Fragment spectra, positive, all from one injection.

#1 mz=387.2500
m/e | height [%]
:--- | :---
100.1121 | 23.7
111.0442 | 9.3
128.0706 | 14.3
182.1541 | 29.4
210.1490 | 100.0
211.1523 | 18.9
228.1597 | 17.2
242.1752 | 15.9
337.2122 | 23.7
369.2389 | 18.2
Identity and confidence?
C19H35N2O6+; most likely C19H34N2O6 as [M+H]+. No structure assigned. tR 5.4 min.
Fragment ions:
- 369.2389 C19H33N2O5+ (H2O lost)
- 337.2122 C18H29N2O4+ (CH6O2 lost)
- 242.1752 C13H24NO3+
- 228.1597 C12H22NO3+
- 210.1490 C12H20NO2+
- 182.1541 C11H20NO+
- 128.0706 C6H10NO2+
- 111.0442 C6H7O2+
- 100.1121 C6H14N+

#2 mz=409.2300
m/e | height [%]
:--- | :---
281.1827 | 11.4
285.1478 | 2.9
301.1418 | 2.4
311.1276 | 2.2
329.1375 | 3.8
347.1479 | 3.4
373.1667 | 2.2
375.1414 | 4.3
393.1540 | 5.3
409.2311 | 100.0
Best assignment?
C19H34N2NaO6+; most likely C19H34N2O6 as [M+Na]+. No structure assigned. This ion alone may not settle the call. tR 5.4 min.
Fragment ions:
- 409.2311 precursor
- 281.1827 C13H26N2NaO3+

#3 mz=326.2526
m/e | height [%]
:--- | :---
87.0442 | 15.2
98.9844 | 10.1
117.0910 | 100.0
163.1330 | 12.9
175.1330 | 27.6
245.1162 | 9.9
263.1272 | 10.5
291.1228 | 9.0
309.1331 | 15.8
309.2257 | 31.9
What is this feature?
C15H36NO6+; most likely C15H32O6 as [M+NH4]+. No structure assigned. Likely class: Organooxygen compounds. tR 5.4 min.
Fragment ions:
- 309.2257 C15H33O6+ (NH3 lost)
- 175.1330 C9H19O3+
- 163.1330 C8H19O3+
- 117.0910 C6H13O2+
- 87.0442 C4H7O2+

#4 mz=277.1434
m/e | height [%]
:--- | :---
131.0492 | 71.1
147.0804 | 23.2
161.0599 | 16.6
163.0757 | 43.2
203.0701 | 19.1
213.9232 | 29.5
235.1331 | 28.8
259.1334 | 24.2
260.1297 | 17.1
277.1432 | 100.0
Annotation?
Composition C16H21O4+; not identified further. tR 5.5 min.
Fragment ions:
- 277.1432 precursor
- 259.1334 C16H19O3+ (H2O lost)
- 235.1331 C14H19O3+ (C2H2O lost)
- 203.0701 C12H11O3+ (C4H10O lost)
- 163.0757 C10H11O2+
- 161.0599 C10H9O2+
- 147.0804 C10H11O+
- 131.0492 C9H7O+

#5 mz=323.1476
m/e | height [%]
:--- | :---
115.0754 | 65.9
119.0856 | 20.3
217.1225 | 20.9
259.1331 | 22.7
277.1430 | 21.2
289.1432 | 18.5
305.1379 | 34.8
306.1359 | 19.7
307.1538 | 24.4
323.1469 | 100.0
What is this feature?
Composition C17H23O6+; not identified further. tR 5.5 min.
Fragment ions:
- 323.1469 precursor
- 305.1379 C17H21O5+ (H2O lost)
- 277.1430 C16H21O4+ (CH2O2 lost)
- 259.1331 C16H19O3+ (CH2O2 + H2O lost)
- 217.1225 C14H17O2+
- 119.0856 C9H11+
- 115.0754 C6H11O2+

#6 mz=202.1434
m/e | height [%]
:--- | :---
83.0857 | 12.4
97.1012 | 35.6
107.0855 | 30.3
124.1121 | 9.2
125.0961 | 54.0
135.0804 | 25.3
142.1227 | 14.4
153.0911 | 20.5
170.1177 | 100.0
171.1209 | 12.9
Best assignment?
C10H20NO3+; most likely C10H19NO3 as [M+H]+. No structure assigned. tR 5.6 min.
Fragment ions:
- 170.1177 C9H16NO2+ (CH4O lost)
- 153.0911 C9H13O2+ (CH7NO lost)
- 142.1227 C8H16NO+ (C2H4O2 lost)
- 135.0804 C9H11O+ (CH9NO2 lost)
- 125.0961 C8H13O+ (C2H7NO2 lost)
- 124.1121 C8H14N+ (C2H6O3 lost)
- 107.0855 C8H11+ (C2H9NO3 lost)
- 97.1012 C7H13+
- 83.0857 C6H11+
Possible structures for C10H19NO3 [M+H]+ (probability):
- 0.42 methyl 9-amino-9-oxononanoate, COC(=O)CCCCCCCC(N)=O
- 0.03 10-amino-10-oxodecanoic acid, NC(=O)CCCCCCCCC(=O)O
- 0.03 8-amino-3,6-dimethyl-8-oxooctanoic acid, CC(CCC(C)CC(=O)O)CC(N)=O
- 0.52 none of these

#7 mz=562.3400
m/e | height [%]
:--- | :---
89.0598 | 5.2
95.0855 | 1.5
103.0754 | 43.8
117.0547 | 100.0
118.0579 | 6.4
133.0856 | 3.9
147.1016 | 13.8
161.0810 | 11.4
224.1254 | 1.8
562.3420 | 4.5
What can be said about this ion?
C24H52NO13+; most likely C24H48O13 as [M+NH4]+. No structure assigned. tR 5.6 min.
Fragment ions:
- 562.3420 precursor
- 161.0810 C7H13O4+
- 147.1016 C7H15O3+
- 117.0547 C5H9O3+
- 103.0754 C5H11O2+
- 89.0598 C4H9O2+
Possible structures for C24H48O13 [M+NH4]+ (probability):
- 0.29 COCCOCCOCCOCCOCCOCCOCCOCCOCCOCCOCC(=O)OC
- 0.24 COC(=O)CCOCCOCCOCCOCCOCCOCCOCCOCCOCCOCCO
- 0.03 COCCOCCOCCOCCOCCOCCOCCOCCOCCOCCOCCC(=O)O
- 0.44 none of these

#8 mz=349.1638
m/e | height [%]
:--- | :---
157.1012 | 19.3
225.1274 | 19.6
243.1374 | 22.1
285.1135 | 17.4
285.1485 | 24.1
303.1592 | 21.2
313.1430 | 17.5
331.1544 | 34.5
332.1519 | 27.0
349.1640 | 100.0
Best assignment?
Composition C19H25O6+; not identified further. tR 5.6 min.
Fragment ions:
- 349.1640 precursor
- 331.1544 C19H23O5+ (H2O lost)
- 313.1430 C19H21O4+ (2 H2O lost)
- 303.1592 C18H23O4+ (CH2O2 lost)
- 285.1485 C18H21O3+ (CH2O2 + H2O lost)
- 285.1135 C17H17O4+ (C2H8O2 lost)
- 243.1374 C16H19O2+
- 225.1274 C16H17O+
- 157.1012 C12H13+

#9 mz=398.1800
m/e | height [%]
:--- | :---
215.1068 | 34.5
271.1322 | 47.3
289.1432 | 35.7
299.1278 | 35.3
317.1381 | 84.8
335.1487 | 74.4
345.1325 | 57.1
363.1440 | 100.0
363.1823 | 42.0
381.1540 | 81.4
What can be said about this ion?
C19H28NO8+; most likely C19H24O8 as [M+NH4]+. No structure assigned. tR 5.6 min.
Fragment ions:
- 381.1540 C19H25O8+ (NH3 lost)
- 363.1440 C19H23O7+ (H2O + NH3 lost)
- 345.1325 C19H21O6+ (2 H2O + NH3 lost)
- 335.1487 C18H23O6+ (CH5NO2 lost)
- 317.1381 C18H21O5+ (CH7NO3 lost)
- 299.1278 C18H19O4+ (CH9NO4 lost)
- 289.1432 C17H21O4+
- 271.1322 C17H19O3+
- 215.1068 C14H15O2+

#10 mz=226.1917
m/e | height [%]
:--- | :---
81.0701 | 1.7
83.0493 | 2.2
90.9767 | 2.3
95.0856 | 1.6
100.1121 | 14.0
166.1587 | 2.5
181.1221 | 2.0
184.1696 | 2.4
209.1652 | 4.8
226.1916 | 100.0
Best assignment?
Tentative composition C12H24N3O+. tR 5.7 min.
Fragment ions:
- 226.1916 precursor
- 209.1652 C12H21N2O+ (NH3 lost)
- 184.1696 C11H22NO+ (CH2N2 lost)
- 166.1587 C11H20N+ (CH4N2O lost)
- 100.1121 C6H14N+
- 95.0856 C7H11+
- 83.0493 C5H7O+
- 81.0701 C6H9+

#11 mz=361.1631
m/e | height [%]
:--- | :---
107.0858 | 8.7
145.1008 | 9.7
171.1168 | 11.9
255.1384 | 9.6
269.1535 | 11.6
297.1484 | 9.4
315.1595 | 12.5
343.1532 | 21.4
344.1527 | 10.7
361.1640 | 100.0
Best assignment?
Composition C20H25O6+; not identified further. tR 5.7 min.
Fragment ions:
- 361.1640 precursor
- 343.1532 C20H23O5+ (H2O lost)
- 315.1595 C19H23O4+ (CH2O2 lost)
- 297.1484 C19H21O3+ (CH2O2 + H2O lost)
- 269.1535 C18H21O2+ (C2H4O4 lost)
- 255.1384 C17H19O2+
- 171.1168 C13H15+
- 145.1008 C11H13+
- 107.0858 C8H11+

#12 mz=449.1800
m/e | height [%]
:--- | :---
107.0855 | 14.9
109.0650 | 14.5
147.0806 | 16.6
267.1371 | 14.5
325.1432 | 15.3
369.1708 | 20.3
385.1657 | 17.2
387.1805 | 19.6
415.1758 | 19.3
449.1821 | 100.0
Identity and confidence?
C23H29O9+; most likely C23H28O9 as [M+H]+. No structure assigned. tR 5.7 min.
Fragment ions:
- 449.1821 precursor
- 387.1805 C22H27O6+ (CH2O3 lost)
- 385.1657 C22H25O6+ (CH2O2 + H2O lost)
- 369.1708 C22H25O5+ (CH4O4 lost)
- 325.1432 C20H21O4+
- 267.1371 C18H19O2+
- 147.0806 C10H11O+
- 109.0650 C7H9O+
- 107.0855 C8H11+

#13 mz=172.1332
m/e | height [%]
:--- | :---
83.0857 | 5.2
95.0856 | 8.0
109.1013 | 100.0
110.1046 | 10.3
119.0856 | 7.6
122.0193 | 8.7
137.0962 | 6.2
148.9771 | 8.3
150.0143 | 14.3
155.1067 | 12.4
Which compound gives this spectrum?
C9H18NO2+; most likely C9H14O2 as [M+NH4]+. No structure assigned. tR 5.8 min.
Fragment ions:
- 155.1067 C9H15O2+ (NH3 lost)
- 137.0962 C9H13O+ (H2O + NH3 lost)
- 119.0856 C9H11+ (2 H2O + NH3 lost)
- 109.1013 C8H13+ (CH5NO2 lost)
- 95.0856 C7H11+ (C2H7NO2 lost)
- 83.0857 C6H11+ (C3H7NO2 lost)

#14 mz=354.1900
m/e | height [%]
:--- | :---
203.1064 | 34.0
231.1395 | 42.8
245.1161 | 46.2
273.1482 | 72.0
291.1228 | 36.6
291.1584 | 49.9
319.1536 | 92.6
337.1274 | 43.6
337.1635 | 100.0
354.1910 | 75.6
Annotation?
C18H28NO6+; most likely C18H24O6 as [M+NH4]+. No structure assigned. tR 5.9 min.
Fragment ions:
- 354.1910 precursor
- 337.1635 C18H25O6+ (NH3 lost)
- 319.1536 C18H23O5+ (H2O + NH3 lost)
- 291.1584 C17H23O4+ (CH5NO2 lost)
- 291.1228 C16H19O5+ (C2H9NO lost)
- 273.1482 C17H21O3+ (CH7NO3 lost)
- 245.1161 C15H17O3+
- 231.1395 C15H19O2+
- 203.1064 C13H15O2+

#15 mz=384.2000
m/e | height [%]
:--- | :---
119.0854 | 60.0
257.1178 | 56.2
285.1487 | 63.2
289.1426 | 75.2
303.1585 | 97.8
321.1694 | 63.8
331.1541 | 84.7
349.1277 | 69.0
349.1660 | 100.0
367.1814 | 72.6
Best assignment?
C19H30NO7+; most likely C19H26O7 as [M+NH4]+. No structure assigned. tR 5.9 min.
Fragment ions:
- 349.1660 C19H25O6+ (H2O + NH3 lost)
- 331.1541 C19H23O5+ (2 H2O + NH3 lost)
- 321.1694 C18H25O5+ (CH5NO2 lost)
- 303.1585 C18H23O4+ (CH7NO3 lost)
- 289.1426 C17H21O4+ (C2H9NO3 lost)
- 285.1487 C18H21O3+ (CH9NO4 lost)
- 257.1178 C16H17O3+
- 119.0854 C9H11+

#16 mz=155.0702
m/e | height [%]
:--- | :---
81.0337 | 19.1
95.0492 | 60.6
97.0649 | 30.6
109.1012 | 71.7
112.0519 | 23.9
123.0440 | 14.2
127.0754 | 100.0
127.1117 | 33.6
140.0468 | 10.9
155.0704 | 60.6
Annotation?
Composition C8H11O3+; not identified further. tR 5.9 min.
Fragment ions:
- 155.0704 precursor
- 140.0468 C7H8O3+•
- 127.0754 C7H11O2+ (CO lost)
- 123.0440 C7H7O2+ (CH4O lost)
- 97.0649 C6H9O+ (C2H2O2 lost)
- 95.0492 C6H7O+ (C2H4O2 lost)
- 81.0337 C5H5O+ (C3H6O2 lost)

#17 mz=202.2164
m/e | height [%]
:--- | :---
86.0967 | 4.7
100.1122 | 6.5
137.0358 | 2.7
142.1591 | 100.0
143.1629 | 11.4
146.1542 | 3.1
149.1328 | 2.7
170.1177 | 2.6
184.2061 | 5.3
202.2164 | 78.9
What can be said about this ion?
C12H28NO+; most likely C12H27NO as [M+H]+. No structure assigned. tR 5.9 min.
Fragment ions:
- 202.2164 precursor
- 184.2061 C12H26N+ (H2O lost)
- 142.1591 C9H20N+ (C3H8O lost)
- 100.1122 C6H14N+
- 86.0967 C5H12N+
Possible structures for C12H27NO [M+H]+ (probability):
- 0.11 4-(dibutylamino)butan-2-ol, CCCCN(CCCC)CCC(C)O (in silico)
- 0.89 none of these

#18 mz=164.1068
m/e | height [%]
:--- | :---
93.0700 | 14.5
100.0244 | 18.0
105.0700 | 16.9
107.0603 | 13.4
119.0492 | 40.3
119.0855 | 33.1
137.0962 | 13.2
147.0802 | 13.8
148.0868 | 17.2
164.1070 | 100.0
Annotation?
Composition C10H14NO+; not identified further. tR 6.0 min.
Fragment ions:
- 164.1070 precursor
- 147.0802 C10H11O+ (NH3 lost)
- 137.0962 C9H13O+ (HCN lost)
- 119.0855 C9H11+ (CH3NO lost)
- 119.0492 C8H7O+ (C2H7N lost)
- 105.0700 C8H9+ (C2H5NO lost)
- 93.0700 C7H9+ (C3H5NO lost)

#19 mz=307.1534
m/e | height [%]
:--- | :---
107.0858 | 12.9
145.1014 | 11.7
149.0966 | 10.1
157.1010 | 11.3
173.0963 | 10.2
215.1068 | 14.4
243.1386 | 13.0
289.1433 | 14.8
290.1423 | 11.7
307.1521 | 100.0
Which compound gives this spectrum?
Composition C17H23O5+; not identified further. tR 6.0 min.
Fragment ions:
- 307.1521 precursor
- 289.1433 C17H21O4+ (H2O lost)
- 243.1386 C16H19O2+ (CH2O2 + H2O lost)
- 215.1068 C14H15O2+ (C3H8O3 lost)
- 173.0963 C12H13O+
- 157.1010 C12H13+
- 149.0966 C10H13O+
- 145.1014 C11H13+
- 107.0858 C8H11+

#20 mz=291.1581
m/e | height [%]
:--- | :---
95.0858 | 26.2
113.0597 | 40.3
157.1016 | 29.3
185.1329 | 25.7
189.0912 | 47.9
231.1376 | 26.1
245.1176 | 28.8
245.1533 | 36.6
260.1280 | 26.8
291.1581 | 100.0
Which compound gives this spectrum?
Composition C17H23O4+; not identified further. tR 6.0 min.
Fragment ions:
- 291.1581 precursor
- 245.1533 C16H21O2+ (CH2O2 lost)
- 245.1176 C15H17O3+ (C2H6O lost)
- 231.1376 C15H19O2+ (C2H4O2 lost)
- 189.0912 C12H13O2+
- 185.1329 C14H17+
- 157.1016 C12H13+
- 113.0597 C6H9O2+
- 95.0858 C7H11+

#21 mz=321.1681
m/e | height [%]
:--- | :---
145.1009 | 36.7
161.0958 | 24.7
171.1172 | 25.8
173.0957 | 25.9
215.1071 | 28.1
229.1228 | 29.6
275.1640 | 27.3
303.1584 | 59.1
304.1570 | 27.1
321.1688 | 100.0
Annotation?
Tentative composition C18H25O5+. tR 6.0 min.
Fragment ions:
- 321.1688 precursor
- 303.1584 C18H23O4+ (H2O lost)
- 275.1640 C17H23O3+ (CH2O2 lost)
- 229.1228 C15H17O2+ (C3H8O3 lost)
- 215.1071 C14H15O2+
- 173.0957 C12H13O+
- 171.1172 C13H15+
- 161.0958 C11H13O+
- 145.1009 C11H13+

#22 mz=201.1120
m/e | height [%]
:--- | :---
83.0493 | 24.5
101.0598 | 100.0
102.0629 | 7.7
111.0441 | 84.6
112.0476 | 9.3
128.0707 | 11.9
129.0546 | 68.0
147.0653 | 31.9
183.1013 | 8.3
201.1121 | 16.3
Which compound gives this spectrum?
Composition C10H17O4+; not identified further. tR 6.1 min.
Fragment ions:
- 201.1121 precursor
- 183.1013 C10H15O3+ (H2O lost)
- 147.0653 C6H11O4+ (C4H6 lost)
- 129.0546 C6H9O3+ (C4H8O lost)
- 111.0441 C6H7O2+ (C4H10O2 lost)
- 101.0598 C5H9O2+
- 83.0493 C5H7O+

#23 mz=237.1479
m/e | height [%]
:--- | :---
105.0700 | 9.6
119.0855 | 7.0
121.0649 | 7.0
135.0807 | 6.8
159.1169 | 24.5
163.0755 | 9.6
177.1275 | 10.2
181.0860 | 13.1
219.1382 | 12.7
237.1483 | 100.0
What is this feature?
Composition C14H21O3+; not identified further. tR 6.2 min.
Fragment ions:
- 237.1483 precursor
- 219.1382 C14H19O2+ (H2O lost)
- 181.0860 C10H13O3+ (C4H8 lost)
- 177.1275 C12H17O+ (C2H4O2 lost)
- 163.0755 C10H11O2+ (C4H10O lost)
- 159.1169 C12H15+ (C2H6O3 lost)
- 135.0807 C9H11O+
- 121.0649 C8H9O+
- 119.0855 C9H11+
- 105.0700 C8H9+

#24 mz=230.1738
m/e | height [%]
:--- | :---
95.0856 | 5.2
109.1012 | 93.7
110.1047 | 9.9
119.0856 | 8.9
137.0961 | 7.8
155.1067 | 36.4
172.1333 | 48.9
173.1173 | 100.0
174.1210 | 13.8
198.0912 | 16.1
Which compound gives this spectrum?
Composition C12H24NO3+; not identified further. tR 6.2 min.
Fragment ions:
- 173.1173 C9H17O3+ (C3H7N lost)
- 172.1333 C9H18NO2+ (C3H6O lost)
- 155.1067 C9H15O2+ (C3H9NO lost)
- 137.0961 C9H13O+ (C3H11NO2 lost)
- 119.0856 C9H11+
- 109.1012 C8H13+
- 95.0856 C7H11+

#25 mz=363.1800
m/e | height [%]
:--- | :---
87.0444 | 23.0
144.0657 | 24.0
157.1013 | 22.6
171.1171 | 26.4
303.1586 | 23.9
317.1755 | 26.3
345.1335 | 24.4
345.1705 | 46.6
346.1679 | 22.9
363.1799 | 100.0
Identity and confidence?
Composition C20H27O6+; not identified further. tR 6.2 min.
Fragment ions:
- 363.1799 precursor
- 345.1705 C20H25O5+ (H2O lost)
- 317.1755 C19H25O4+ (CH2O2 lost)
- 303.1586 C18H23O4+ (C2H4O2 lost)
- 171.1171 C13H15+
- 157.1013 C12H13+
- 87.0444 C4H7O2+

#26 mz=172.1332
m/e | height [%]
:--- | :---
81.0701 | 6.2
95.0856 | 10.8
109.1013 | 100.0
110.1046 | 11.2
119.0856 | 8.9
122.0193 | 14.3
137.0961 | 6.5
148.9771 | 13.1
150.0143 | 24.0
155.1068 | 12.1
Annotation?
C9H18NO2+; most likely C9H14O2 as [M+NH4]+. No structure assigned. tR 6.3 min.
Fragment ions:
- 155.1068 C9H15O2+ (NH3 lost)
- 137.0961 C9H13O+ (H2O + NH3 lost)
- 119.0856 C9H11+ (2 H2O + NH3 lost)
- 109.1013 C8H13+ (CH5NO2 lost)
- 95.0856 C7H11+ (C2H7NO2 lost)
- 81.0701 C6H9+ (C3H9NO2 lost)

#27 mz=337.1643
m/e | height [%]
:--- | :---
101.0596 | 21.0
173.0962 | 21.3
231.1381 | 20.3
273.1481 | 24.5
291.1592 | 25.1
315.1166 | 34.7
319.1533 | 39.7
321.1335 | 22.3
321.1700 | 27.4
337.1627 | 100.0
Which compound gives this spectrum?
C18H25O6+; most likely C18H24O6 as [M+H]+. No structure assigned. tR 6.3 min.
Fragment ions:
- 337.1627 precursor
- 321.1335 C17H21O6+ (CH4 lost)
- 319.1533 C18H23O5+ (H2O lost)
- 291.1592 C17H23O4+ (CH2O2 lost)
- 273.1481 C17H21O3+ (CH2O2 + H2O lost)
- 231.1381 C15H19O2+
- 173.0962 C12H13O+
- 101.0596 C5H9O2+
Possible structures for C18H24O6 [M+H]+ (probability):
- 0.04 Dihydrotetrodecamycin, CC1OC(=O)C2=C1OC1C(O)C3(O)CCCCC3C(C)(C2=O)C1C
- 0.03 CC(O)C1OC(=O)CC2C3(C)CCCC4(C)C(=O)OC(C43)C3OC132 (in silico)
- 0.03 CCCC1C2=C(CCC3=C(CC1CC)C(=O)OC3O)C(O)OC2=O
- 0.90 none of these

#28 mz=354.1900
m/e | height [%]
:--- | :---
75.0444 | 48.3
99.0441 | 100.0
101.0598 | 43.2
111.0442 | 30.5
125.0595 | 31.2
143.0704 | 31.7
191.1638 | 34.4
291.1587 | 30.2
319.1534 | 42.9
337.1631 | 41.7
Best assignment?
C18H28NO6+; most likely C18H24O6 as [M+NH4]+. No structure assigned. tR 6.3 min.
Fragment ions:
- 337.1631 C18H25O6+ (NH3 lost)
- 319.1534 C18H23O5+ (H2O + NH3 lost)
- 291.1587 C17H23O4+ (CH5NO2 lost)
- 191.1638 C10H23O3+
- 143.0704 C7H11O3+
- 125.0595 C7H9O2+
- 111.0442 C6H7O2+
- 101.0598 C5H9O2+
- 99.0441 C5H7O2+
- 75.0444 C3H7O2+

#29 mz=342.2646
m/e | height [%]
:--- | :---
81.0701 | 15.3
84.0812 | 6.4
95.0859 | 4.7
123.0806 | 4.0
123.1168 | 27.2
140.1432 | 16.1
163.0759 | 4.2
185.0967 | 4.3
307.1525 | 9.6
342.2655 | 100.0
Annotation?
Composition C19H36NO4+; not identified further. tR 6.3 min.
Fragment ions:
- 342.2655 precursor
- 185.0967 C13H13O+
- 163.0759 C10H11O2+
- 140.1432 C9H18N+
- 123.1168 C9H15+
- 123.0806 C8H11O+
- 95.0859 C7H11+
- 84.0812 C5H10N+
- 81.0701 C6H9+

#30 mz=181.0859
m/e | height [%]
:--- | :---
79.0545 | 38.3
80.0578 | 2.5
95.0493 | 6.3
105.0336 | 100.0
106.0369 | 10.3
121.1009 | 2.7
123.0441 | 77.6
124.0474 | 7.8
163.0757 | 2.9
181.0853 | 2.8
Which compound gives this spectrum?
Composition C10H13O3+; not identified further. tR 6.3 min.
Fragment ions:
- 181.0853 precursor
- 123.0441 C7H7O2+ (C3H6O lost)
- 105.0336 C7H5O+ (C3H8O2 lost)
- 95.0493 C6H7O+ (C4H6O2 lost)
- 79.0545 C6H7+

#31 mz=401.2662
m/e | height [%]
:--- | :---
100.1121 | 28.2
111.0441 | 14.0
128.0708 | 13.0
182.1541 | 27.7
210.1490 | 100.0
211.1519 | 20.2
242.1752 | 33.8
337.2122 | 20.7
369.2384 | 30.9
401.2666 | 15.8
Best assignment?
C20H37N2O6+; most likely C20H36N2O6 as [M+H]+. No structure assigned. Likely class: Fatty Acyls. tR 6.4 min.
Fragment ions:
- 401.2666 precursor
- 369.2384 C19H33N2O5+ (CH4O lost)
- 337.2122 C18H29N2O4+ (C2H8O2 lost)
- 242.1752 C13H24NO3+
- 210.1490 C12H20NO2+
- 182.1541 C11H20NO+
- 128.0708 C6H10NO2+
- 111.0441 C6H7O2+
- 100.1121 C6H14N+
Possible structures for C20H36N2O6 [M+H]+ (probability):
- 0.24 COC(=O)CCCCC(=O)NCCCCCCNC(=O)CCCCC(=O)OC
- 0.03 O=C(O)CCCCCC(=O)NCCCCCCNC(=O)CCCCCC(=O)O
- 0.73 none of these

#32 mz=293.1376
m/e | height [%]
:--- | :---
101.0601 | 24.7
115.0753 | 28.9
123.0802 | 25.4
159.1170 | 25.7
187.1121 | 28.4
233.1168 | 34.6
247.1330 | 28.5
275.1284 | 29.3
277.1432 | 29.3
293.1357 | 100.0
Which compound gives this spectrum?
Unknown. tR 6.4 min.

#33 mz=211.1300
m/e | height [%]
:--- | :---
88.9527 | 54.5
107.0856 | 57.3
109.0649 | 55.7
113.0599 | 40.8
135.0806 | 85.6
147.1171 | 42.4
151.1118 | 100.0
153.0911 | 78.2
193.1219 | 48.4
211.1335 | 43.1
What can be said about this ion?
Composition C12H19O3+; not identified further. tR 6.4 min.
Fragment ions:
- 211.1335 precursor
- 193.1219 C12H17O2+ (H2O lost)
- 153.0911 C9H13O2+ (C3H6O lost)
- 151.1118 C10H15O+ (C2H4O2 lost)
- 147.1171 C11H15+ (CH2O2 + H2O lost)
- 135.0806 C9H11O+ (C3H8O2 lost)
- 113.0599 C6H9O2+ (C6H10O lost)
- 109.0649 C7H9O+
- 107.0856 C8H11+

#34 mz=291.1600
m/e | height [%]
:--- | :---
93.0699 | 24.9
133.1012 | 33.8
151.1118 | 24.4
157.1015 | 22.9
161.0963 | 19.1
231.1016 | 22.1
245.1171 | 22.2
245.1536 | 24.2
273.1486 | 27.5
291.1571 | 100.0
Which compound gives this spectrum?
Composition C17H23O4+; not identified further. tR 6.4 min.
Fragment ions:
- 291.1571 precursor
- 273.1486 C17H21O3+ (H2O lost)
- 245.1536 C16H21O2+ (CH2O2 lost)
- 245.1171 C15H17O3+ (C2H6O lost)
- 231.1016 C14H15O3+ (C3H8O lost)
- 161.0963 C11H13O+
- 157.1015 C12H13+
- 151.1118 C10H15O+
- 133.1012 C10H13+
- 93.0699 C7H9+

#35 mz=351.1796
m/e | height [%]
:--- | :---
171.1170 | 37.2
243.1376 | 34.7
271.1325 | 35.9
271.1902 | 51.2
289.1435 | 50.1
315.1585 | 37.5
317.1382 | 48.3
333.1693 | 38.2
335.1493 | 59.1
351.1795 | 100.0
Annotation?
C19H27O6+; most likely C19H26O6 as [M+H]+. No structure assigned. tR 6.5 min.
Fragment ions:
- 351.1795 precursor
- 335.1493 C18H23O6+ (CH4 lost)
- 333.1693 C19H25O5+ (H2O lost)
- 317.1382 C18H21O5+ (CH6O lost)
- 315.1585 C19H23O4+ (2 H2O lost)
- 289.1435 C17H21O4+ (C2H6O2 lost)
- 271.1325 C17H19O3+ (C2H8O3 lost)
- 243.1376 C16H19O2+
- 171.1170 C13H15+

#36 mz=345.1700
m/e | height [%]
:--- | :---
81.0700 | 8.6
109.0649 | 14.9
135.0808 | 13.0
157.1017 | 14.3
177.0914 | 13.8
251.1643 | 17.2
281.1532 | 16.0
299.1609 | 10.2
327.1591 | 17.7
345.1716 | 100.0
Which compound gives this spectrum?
Composition C20H25O5+; not identified further. tR 6.5 min.
Fragment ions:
- 345.1716 precursor
- 327.1591 C20H23O4+ (H2O lost)
- 281.1532 C19H21O2+ (CH2O2 + H2O lost)
- 177.0914 C11H13O2+
- 157.1017 C12H13+
- 135.0808 C9H11O+
- 109.0649 C7H9O+
- 81.0700 C6H9+

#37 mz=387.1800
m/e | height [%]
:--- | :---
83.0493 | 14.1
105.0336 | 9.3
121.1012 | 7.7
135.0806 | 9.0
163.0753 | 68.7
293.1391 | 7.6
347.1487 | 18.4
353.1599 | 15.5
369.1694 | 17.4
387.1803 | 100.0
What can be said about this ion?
Composition C22H27O6+; not identified further. tR 6.5 min.
Fragment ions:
- 387.1803 precursor
- 369.1694 C22H25O5+ (H2O lost)
- 347.1487 C19H23O6+ (C3H4 lost)
- 293.1391 C16H21O5+ (C6H6O lost)
- 163.0753 C10H11O2+
- 135.0806 C9H11O+
- 121.1012 C9H13+
- 105.0336 C7H5O+
- 83.0493 C5H7O+

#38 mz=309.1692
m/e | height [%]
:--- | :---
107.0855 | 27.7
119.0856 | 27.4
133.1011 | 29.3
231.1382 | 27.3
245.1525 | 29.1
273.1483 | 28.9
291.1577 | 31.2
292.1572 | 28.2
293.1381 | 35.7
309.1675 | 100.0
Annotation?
Composition C17H25O5+; not identified further. tR 6.5 min.
Fragment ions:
- 309.1675 precursor
- 293.1381 C16H21O5+ (CH4 lost)
- 291.1577 C17H23O4+ (H2O lost)
- 273.1483 C17H21O3+ (2 H2O lost)
- 245.1525 C16H21O2+ (CH2O2 + H2O lost)
- 231.1382 C15H19O2+ (C2H6O3 lost)
- 133.1011 C10H13+
- 119.0856 C9H11+
- 107.0855 C8H11+

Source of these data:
Source given for the study: environmental samples
MS platform: Q Exactive
Preparation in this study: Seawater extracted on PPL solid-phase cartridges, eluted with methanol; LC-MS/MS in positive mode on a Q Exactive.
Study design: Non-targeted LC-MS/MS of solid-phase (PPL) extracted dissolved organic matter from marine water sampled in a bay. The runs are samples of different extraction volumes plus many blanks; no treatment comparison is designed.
Sample: material: seawater dissolved organic matter; method: positive mode; extract: PPL solid-phase extraction
Title: Marine DOM Hawaii K-Bay Survey
